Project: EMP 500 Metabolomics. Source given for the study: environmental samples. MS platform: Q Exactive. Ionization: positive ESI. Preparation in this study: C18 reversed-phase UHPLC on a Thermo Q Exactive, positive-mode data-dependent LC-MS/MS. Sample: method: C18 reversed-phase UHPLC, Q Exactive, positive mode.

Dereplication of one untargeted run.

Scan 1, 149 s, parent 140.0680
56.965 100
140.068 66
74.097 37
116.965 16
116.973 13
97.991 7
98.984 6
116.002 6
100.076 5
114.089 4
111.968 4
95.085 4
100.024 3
No confident match or formula.

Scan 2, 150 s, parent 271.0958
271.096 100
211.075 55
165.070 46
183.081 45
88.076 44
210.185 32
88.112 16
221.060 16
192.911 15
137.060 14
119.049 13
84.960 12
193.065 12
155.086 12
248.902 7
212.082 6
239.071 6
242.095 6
Ion formula C16H15O4+; adduct and structure open.
Fragment ions: 119.049 C8H7O+; 137.060 C8H9O2+; 155.086 C12H11+; 165.070 C13H9+; 183.081 C13H11O+ loss of C3H4O3; 193.065 C14H9O+ loss of C2H6O3; 211.075 C14H11O2+ loss of C2H4O2; 212.082 C14H12O2+•; 221.060 C15H9O2+ loss of CH6O2; 239.071 C15H11O3+ loss of CH4O; 242.095 C15H14O3+•; 271.096 C16H15O4+ (precursor)

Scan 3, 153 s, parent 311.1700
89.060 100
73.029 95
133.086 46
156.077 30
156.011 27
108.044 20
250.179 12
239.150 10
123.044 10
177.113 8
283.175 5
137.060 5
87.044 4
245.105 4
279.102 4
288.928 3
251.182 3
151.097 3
Ion C13H27O8+, likely [M+H]+ of C13H26O8; structure open. Likely class: Carboxylic acids and derivatives.
Fragment ions: 73.029 C3H5O2+; 87.044 C4H7O2+; 89.060 C4H9O2+; 123.044 C7H7O2+; 133.086 C6H13O3+; 137.060 C8H9O2+; 177.113 C8H17O4+; 239.150 C10H23O6+ loss of C3H4O2; 283.175 C12H27O7+ loss of CO
Ranked candidates for C13H26O8 [M+H]+: 0.56 O=COCCOCCOCCOCCOCCOCCO; 0.03 O=C(O)CCOCCOCCOCCOCCOCCO; 0.41 not listed

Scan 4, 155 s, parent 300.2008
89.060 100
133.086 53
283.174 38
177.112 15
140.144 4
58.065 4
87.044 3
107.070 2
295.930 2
C12H26O7, seen as [M+NH4]+; assigned to Hexaethylene glycol, OCCOCCOCCOCCOCCOCCO. Likely class: Organooxygen compounds.
Fragment ions: 89.060 C4H9O2+ from *CCOCCO; 133.086 C6H13O3+ from *CCOCCOCCO; 283.174 C12H27O7+ loss of NH3
Ranked candidates for C12H26O7 [M+NH4]+: 0.94 Hexaethylene glycol, OCCOCCOCCOCCOCCOCCO; 0.06 not listed

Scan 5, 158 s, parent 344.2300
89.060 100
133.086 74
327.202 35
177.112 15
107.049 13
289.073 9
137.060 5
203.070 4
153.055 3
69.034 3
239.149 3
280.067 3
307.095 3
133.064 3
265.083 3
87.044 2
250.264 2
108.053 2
C14H30O8, seen as [M+NH4]+; assigned to heptaethylene glycol, OCCOCCOCCOCCOCCOCCOCCO. Likely class: Organooxygen compounds.
Fragment ions: 89.060 C4H9O2+ from *CCOCCO; 107.049 C7H7O+; 133.086 C6H13O3+ from *CCOCCOCCO; 137.060 C8H9O2+; 177.112 C8H17O4+ from *CCOCCOCCOCCO; 327.202 C14H31O8+ loss of NH3
Ranked candidates for C14H30O8 [M+NH4]+: 0.94 heptaethylene glycol, OCCOCCOCCOCCOCCOCCOCCO; 0.06 not listed

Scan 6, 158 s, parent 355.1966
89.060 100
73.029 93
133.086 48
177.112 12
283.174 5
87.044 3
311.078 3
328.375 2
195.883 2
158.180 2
Ion C15H31O9+, likely [M+H]+ of C15H30O9; structure open. Likely class: Carboxylic acids and derivatives.
Fragment ions: 73.029 C3H5O2+; 89.060 C4H9O2+; 133.086 C6H13O3+; 177.112 C8H17O4+; 283.174 C12H27O7+ loss of C3H4O2
Ranked candidates for C15H30O9 [M+H]+: 0.22 O=COCCOCCOCCOCCOCCOCCOCCO (in silico); 0.78 not listed

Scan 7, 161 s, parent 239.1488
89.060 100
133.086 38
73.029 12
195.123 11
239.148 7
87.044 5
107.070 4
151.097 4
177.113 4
Ion formula C10H23O6+; adduct and structure open. Likely class: Organooxygen compounds.
Fragment ions: 73.029 C3H5O2+; 87.044 C4H7O2+; 89.060 C4H9O2+; 107.070 C4H11O3+; 133.086 C6H13O3+; 151.097 C6H15O4+ loss of C4H8O2; 195.123 C8H19O5+ loss of C2H4O; 239.148 C10H23O6+ (precursor)

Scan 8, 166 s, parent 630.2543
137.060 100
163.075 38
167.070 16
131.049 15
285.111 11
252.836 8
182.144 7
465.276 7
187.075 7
Unknown.
